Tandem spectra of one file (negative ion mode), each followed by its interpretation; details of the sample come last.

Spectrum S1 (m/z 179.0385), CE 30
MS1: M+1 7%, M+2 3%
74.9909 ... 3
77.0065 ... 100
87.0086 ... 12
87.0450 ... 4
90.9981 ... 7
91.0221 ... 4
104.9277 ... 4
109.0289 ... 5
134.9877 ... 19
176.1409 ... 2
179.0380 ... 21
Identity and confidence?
Ion C6H11O4S-, likely [M-H]- of C6H12O4S; structure open. Confidence 0.98. RT 129 s.
Structure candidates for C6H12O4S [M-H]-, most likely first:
2-hydroxy-3-(2-hydroxyethylsulfanyl)-2-methylpropanoic acid, CC(O)(CSCCO)C(=O)O (0.14)
2-hydroxy-4-(2-hydroxyethylsulfanyl)butanoic acid, O=C(O)C(O)CCSCCO (0.12)
O=C(O)C(O)CSCCCO (in silico) (0.05)
other (0.69)
Fragment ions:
179.0380 = C6H11O4S- (precursor)
109.0289 = C6H5O2-
91.0221 = C3H7OS-
87.0086 = C3H3O3-
77.0065 = C2H5OS-

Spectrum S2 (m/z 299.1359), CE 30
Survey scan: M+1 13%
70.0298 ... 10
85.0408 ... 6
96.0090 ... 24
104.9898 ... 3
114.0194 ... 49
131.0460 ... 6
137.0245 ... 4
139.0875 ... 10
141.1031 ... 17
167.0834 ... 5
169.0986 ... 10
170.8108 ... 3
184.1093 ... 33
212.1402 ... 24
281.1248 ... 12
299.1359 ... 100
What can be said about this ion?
Ion C12H19N4O5-, likely [M-H]- of C12H20N4O5; structure open. Confidence 1.00. RT 143 s.
Fragment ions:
299.1359 = C12H19N4O5- (precursor)
281.1248 = C12H17N4O4-
212.1402 = C10H18N3O2-
184.1093 = C8H14N3O2-
169.0986 = C8H13N2O2-
141.1031 = C7H13N2O-
139.0875 = C7H11N2O-
137.0245 = C7H5O3-
131.0460 = C4H7N2O3-
114.0194 = C4H4NO3-
96.0090 = C4H2NO2-
85.0408 = C3H5N2O-
70.0298 = C3H4NO-

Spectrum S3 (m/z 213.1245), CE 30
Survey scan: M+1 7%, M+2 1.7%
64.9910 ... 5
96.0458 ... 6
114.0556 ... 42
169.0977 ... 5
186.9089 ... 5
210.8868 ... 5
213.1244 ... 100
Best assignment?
Ion C10H17N2O3-, likely [M-H]- of C10H18N2O3; structure open. Likely class: Carboxylic acids and derivatives. Confidence 0.95. RT 147 s.
Structure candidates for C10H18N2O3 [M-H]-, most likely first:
Valylproline, CC(C)C(N)C(=O)N1CCCC1C(=O)O (0.25)
other (0.75)
Fragment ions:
213.1244 = C10H17N2O3- (precursor)
169.0977 = C8H13N2O2-
114.0556 = C5H8NO2-
96.0458 = C5H6NO-

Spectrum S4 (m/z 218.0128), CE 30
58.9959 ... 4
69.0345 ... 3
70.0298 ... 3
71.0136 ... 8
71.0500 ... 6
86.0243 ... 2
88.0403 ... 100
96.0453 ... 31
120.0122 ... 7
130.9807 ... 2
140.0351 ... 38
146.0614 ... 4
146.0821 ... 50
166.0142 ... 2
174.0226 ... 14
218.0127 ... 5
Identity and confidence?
Ion C7H8NO5S-, likely [M-H]- of C7H9NO5S; structure open. Likely class: Carboxylic acids and derivatives. Confidence 0.98. RT 161 s.
Fragment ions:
218.0127 = C7H8NO5S- (precursor)
174.0226 = C6H8NO3S-
140.0351 = C6H6NO3-
120.0122 = C3H6NO2S-
96.0453 = C5H6NO-
88.0403 = C3H6NO2-
71.0500 = C4H7O-
71.0136 = C3H3O2-
58.9959 = C2H3S-

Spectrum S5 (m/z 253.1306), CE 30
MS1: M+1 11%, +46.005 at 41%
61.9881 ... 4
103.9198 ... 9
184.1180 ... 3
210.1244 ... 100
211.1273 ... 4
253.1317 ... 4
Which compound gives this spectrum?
Ion C11H17N4O3-, likely [M-H]- of C11H18N4O3; structure open. Confidence 0.97. RT 170 s.
Structure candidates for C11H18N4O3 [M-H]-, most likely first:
NC(=O)CN1CCC(NC(=O)C2CCCN2)C1=O (0.07)
NC(=O)NCCCC1NC(=O)C2CCCN2C1=O (in silico) (0.03)
other (0.90)
Fragment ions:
253.1317 = C11H17N4O3- (precursor)
210.1244 = C10H16N3O2-

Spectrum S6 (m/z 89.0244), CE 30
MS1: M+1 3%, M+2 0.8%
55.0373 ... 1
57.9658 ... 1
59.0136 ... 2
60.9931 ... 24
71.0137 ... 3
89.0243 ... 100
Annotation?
Ion C3H5O3-, likely [M-H]- of C3H6O3; structure open. Confidence 0.97. RT 182 s.
Structure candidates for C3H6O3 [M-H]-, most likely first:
Lactic acid, CC(O)C(=O)O (0.09)
Dihydroxyacetone, O=C(CO)CO (0.09)
oxetane-2,2-diol, OC1(O)CCO1 (0.09)
3-hydroxypropionic acid, O=C(O)CCO (0.07)
prop-2-ene-1,1,1-triol, C=CC(O)(O)O (0.06)
other (0.60)
Fragment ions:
89.0243 = C3H5O3- (precursor)
71.0137 = C3H3O2-
60.9931 = CHO3-
59.0136 = C2H3O2-

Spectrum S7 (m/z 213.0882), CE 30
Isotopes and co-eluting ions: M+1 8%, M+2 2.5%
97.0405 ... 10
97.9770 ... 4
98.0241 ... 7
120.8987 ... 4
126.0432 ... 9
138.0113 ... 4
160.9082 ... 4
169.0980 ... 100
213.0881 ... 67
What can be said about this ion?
Ion C9H13N2O4-, likely [M-H]- of C9H14N2O4; structure open. Confidence 0.97. RT 192 s.
Structure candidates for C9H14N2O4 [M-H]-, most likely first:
Cairomycin A, CC(C)C1NC(=O)C(CC(=O)O)NC1=O (0.36)
3-(5-ethyl-3,6-dioxopiperazin-2-yl)propanoic acid, CCC1NC(=O)C(CCC(=O)O)NC1=O (0.04)
CC1NC(=O)C(CCCC(=O)O)NC1=O (in silico) (0.03)
other (0.57)
Fragment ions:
213.0881 = C9H13N2O4- (precursor)
169.0980 = C8H13N2O2-
98.0241 = C4H4NO2-
97.0405 = C4H5N2O-

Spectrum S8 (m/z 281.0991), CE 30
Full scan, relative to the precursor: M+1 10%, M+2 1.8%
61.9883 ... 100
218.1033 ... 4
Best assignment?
Ion formula C9H17N2O8-; adduct and structure open. Confidence 0.96. RT 200 s.

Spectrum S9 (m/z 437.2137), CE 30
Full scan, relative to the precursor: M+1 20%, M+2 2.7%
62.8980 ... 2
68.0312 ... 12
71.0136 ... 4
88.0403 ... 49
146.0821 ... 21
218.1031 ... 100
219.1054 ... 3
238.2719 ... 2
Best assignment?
Ion formula C18H33N2O10-; adduct and structure open. Likely class: Organooxygen compounds. Confidence 1.00. RT 203 s.
Fragment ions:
218.1031 = C9H16NO5-
146.0821 = C6H12NO3-
88.0403 = C3H6NO2-
71.0136 = C3H3O2-

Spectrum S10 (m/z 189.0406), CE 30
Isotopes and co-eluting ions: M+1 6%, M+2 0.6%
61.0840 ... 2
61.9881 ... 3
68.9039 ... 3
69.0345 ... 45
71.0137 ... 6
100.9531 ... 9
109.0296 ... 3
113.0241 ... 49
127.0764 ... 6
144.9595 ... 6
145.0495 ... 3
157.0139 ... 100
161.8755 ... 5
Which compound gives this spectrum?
Ion C7H9O6-, likely [M-H]- of C7H10O6; structure open. Likely class: Carboxylic acids and derivatives. Confidence 0.98. RT 239 s.
Structure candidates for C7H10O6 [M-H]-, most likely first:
3-methoxycarbonylpentanedioic acid, COC(=O)C(CC(=O)O)CC(=O)O (0.08)
2-(2-methoxy-2-oxoethyl)butanedioic acid, COC(=O)CC(CC(=O)O)C(=O)O (in silico) (0.06)
other (0.86)
Fragment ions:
157.0139 = C6H5O5-
113.0241 = C5H5O3-
71.0137 = C3H3O2-
69.0345 = C4H5O-

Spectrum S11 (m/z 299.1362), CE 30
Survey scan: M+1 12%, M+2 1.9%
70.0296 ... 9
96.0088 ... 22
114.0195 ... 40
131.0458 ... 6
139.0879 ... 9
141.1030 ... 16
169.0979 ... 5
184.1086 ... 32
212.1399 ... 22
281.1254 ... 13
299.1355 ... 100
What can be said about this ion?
Ion C12H19N4O5-, likely [M-H]- of C12H20N4O5; structure open. Confidence 1.00. RT 239 s.
Fragment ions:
299.1355 = C12H19N4O5- (precursor)
281.1254 = C12H17N4O4-
212.1399 = C10H18N3O2-
184.1086 = C8H14N3O2-
169.0979 = C8H13N2O2-
141.1030 = C7H13N2O-
139.0879 = C7H11N2O-
131.0458 = C4H7N2O3-
114.0195 = C4H4NO3-
96.0088 = C4H2NO2-
70.0296 = C3H4NO-

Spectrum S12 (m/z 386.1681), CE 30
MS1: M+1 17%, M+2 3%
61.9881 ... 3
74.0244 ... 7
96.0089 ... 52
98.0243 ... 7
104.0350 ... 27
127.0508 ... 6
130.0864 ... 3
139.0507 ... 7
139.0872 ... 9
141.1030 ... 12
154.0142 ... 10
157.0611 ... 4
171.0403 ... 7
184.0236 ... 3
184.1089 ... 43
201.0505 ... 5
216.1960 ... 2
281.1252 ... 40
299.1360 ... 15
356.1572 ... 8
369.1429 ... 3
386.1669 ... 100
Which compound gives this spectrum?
Ion C15H24N5O7-, likely [M-H]- of C15H25N5O7; structure open. Likely class: Polypeptides. Confidence 0.99. RT 250 s.
Structure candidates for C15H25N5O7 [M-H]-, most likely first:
CC(NC(=O)C1CCCN1)C(=O)NC(CC(N)=O)C(=O)NC(CO)C(=O)O (in silico) (0.09)
CC(N)C(=O)N1CCCC1C(=O)NC(CC(N)=O)C(=O)NC(CO)C(=O)O (in silico) (0.06)
other (0.85)
Fragment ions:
386.1669 = C15H24N5O7- (precursor)
356.1572 = C14H22N5O6-
299.1360 = C12H19N4O5-
281.1252 = C12H17N4O4-
201.0505 = C7H9N2O5-
184.1089 = C8H14N3O2-
171.0403 = C6H7N2O4-
157.0611 = C6H9N2O3-
154.0142 = C6H4NO4-
141.1030 = C7H13N2O-
139.0872 = C7H11N2O-
139.0507 = C6H7N2O2-
130.0864 = C6H12NO2-
127.0508 = C5H7N2O2-
104.0350 = C3H6NO3-
98.0243 = C4H4NO2-
96.0089 = C4H2NO2-
74.0244 = C2H4NO2-

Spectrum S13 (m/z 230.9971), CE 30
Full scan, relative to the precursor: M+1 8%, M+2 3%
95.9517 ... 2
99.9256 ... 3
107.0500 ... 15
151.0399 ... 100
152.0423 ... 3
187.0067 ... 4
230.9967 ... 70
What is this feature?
Ion C8H7O6S-, likely [M-H]- of C8H8O6S; structure open. Confidence 0.99. RT 256 s.
Structure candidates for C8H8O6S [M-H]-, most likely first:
2-[4-(sulfooxy)phenyl]acetic acid, O=C(O)Cc1ccc(OS(=O)(=O)O)cc1 (0.30)
3-Hydroxyphenylaceitic acid sulfate, O=C(O)Cc1cccc(OS(=O)(=O)O)c1 (0.04)
other (0.66)
Fragment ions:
230.9967 = C8H7O6S- (precursor)
151.0399 = C8H7O3-
107.0500 = C7H7O-

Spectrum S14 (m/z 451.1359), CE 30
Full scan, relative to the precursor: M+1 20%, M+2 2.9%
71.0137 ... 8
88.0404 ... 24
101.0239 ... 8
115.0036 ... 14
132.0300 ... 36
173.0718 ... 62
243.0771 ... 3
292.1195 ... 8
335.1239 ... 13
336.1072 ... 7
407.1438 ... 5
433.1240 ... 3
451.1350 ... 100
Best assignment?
Ion formula C20H23N2O10-; adduct and structure open. Confidence 1.00. RT 263 s.
Fragment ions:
451.1350 = C20H23N2O10- (precursor)
433.1240 = C20H21N2O9-
335.1239 = C16H19N2O6-
292.1195 = C15H18NO5-
243.0771 = C13H11N2O3-
173.0718 = C10H9N2O-
132.0300 = C4H6NO4-
115.0036 = C4H3O4-
101.0239 = C4H5O3-
88.0404 = C3H6NO2-
71.0137 = C3H3O2-

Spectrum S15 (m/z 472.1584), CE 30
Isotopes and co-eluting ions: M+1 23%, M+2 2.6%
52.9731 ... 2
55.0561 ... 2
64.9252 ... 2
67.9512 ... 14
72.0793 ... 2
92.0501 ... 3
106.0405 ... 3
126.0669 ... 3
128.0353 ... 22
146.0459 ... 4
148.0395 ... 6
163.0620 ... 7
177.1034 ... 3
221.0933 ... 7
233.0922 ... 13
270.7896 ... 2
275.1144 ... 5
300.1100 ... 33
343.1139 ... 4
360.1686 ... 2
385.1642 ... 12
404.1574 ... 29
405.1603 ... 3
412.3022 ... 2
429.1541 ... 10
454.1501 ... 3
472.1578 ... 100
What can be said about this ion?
Ion C20H22N7O7-, likely [M-H]- of C20H23N7O7; structure open. Likely class: Carboxylic acids and derivatives. Confidence 0.98. RT 264 s.
Structure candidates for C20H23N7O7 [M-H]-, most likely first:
N=c1nc(O)c2c([nH]1)N=CC(CNc1ccc(C(=O)NC(CCC(=O)O)C(=O)O)cc1)N2CO (0.14)
CN1C(=O)c2nc(N)nc(=O)n2CC1CNc1ccc(C(=O)NC(CCC(=O)O)C(=O)O)cc1 (0.07)
Nc1nc(O)c2c(n1)NC(CNc1ccc(C(=O)NC(CCC(=O)O)C(=O)O)cc1)CN2C=O (0.04)
other (0.75)
Fragment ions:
472.1578 = C20H22N7O7- (precursor)
404.1574 = C18H22N5O6-
343.1139 = C12H17N5O7-•
300.1100 = C14H14N5O3-
275.1144 = C13H15N4O3-
233.0922 = C12H13N2O3-
221.0933 = C11H13N2O3-
177.1034 = C10H13N2O-
163.0620 = C7H7N4O-
148.0395 = C8H6NO2-
146.0459 = C5H8NO4-
128.0353 = C5H6NO3-
126.0669 = C5H8N3O-
106.0405 = C5H4N3-
92.0501 = C6H6N-
55.0561 = C4H7-

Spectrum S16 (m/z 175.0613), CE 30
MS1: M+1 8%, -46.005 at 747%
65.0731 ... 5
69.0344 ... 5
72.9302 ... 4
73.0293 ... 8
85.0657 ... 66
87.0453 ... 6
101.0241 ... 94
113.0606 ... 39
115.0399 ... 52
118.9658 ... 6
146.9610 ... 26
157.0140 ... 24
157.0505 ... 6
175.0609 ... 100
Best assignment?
Ion formula C7H11O5-; adduct and structure open. Confidence 0.99. RT 268 s.
Fragment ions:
175.0609 = C7H11O5- (precursor)
157.0505 = C7H9O4-
115.0399 = C5H7O3-
113.0606 = C6H9O2-
101.0241 = C4H5O3-
87.0453 = C4H7O2-
85.0657 = C5H9O-
73.0293 = C3H5O2-
69.0344 = C4H5O-

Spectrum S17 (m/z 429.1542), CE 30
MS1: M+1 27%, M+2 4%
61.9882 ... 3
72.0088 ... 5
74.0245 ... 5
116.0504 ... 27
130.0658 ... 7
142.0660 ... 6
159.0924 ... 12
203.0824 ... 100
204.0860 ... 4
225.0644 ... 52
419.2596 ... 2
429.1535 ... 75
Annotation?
Ion formula C22H22N4NaO4-; adduct and structure open. This ion alone may not settle the call. Confidence 0.96. RT 270 s.
Fragment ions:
429.1535 = C22H22N4NaO4- (precursor)
225.0644 = C11H10N2NaO2-
203.0824 = C11H11N2O2-
159.0924 = C10H11N2-
142.0660 = C10H8N-
130.0658 = C9H8N-
116.0504 = C8H6N-
74.0245 = C2H4NO2-
72.0088 = C2H2NO2-

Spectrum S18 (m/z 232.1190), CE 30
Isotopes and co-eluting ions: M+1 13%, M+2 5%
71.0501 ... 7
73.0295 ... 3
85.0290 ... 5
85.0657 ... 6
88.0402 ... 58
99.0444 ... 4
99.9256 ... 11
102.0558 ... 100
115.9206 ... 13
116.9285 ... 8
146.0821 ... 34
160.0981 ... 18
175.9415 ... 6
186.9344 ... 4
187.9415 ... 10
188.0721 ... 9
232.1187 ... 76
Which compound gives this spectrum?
Ion C10H18NO5-, likely [M-H]- of C10H19NO5; structure open. Confidence 0.97. RT 281 s.
Structure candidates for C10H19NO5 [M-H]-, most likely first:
CC(O)C(C)(C)C(O)C(=O)NCCC(=O)O (0.45)
CC(C)(CCO)C(O)C(=O)NCCC(=O)O (0.04)
COCC(C)(C)C(O)C(=O)NCCC(=O)O (0.03)
other (0.48)
Fragment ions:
232.1187 = C10H18NO5- (precursor)
160.0981 = C7H14NO3-
146.0821 = C6H12NO3-
102.0558 = C4H8NO2-
99.0444 = C5H7O2-
88.0402 = C3H6NO2-
85.0657 = C5H9O-
85.0290 = C4H5O2-
71.0501 = C4H7O-

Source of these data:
Instrument: Thermo Scientific Q Exactive Plus
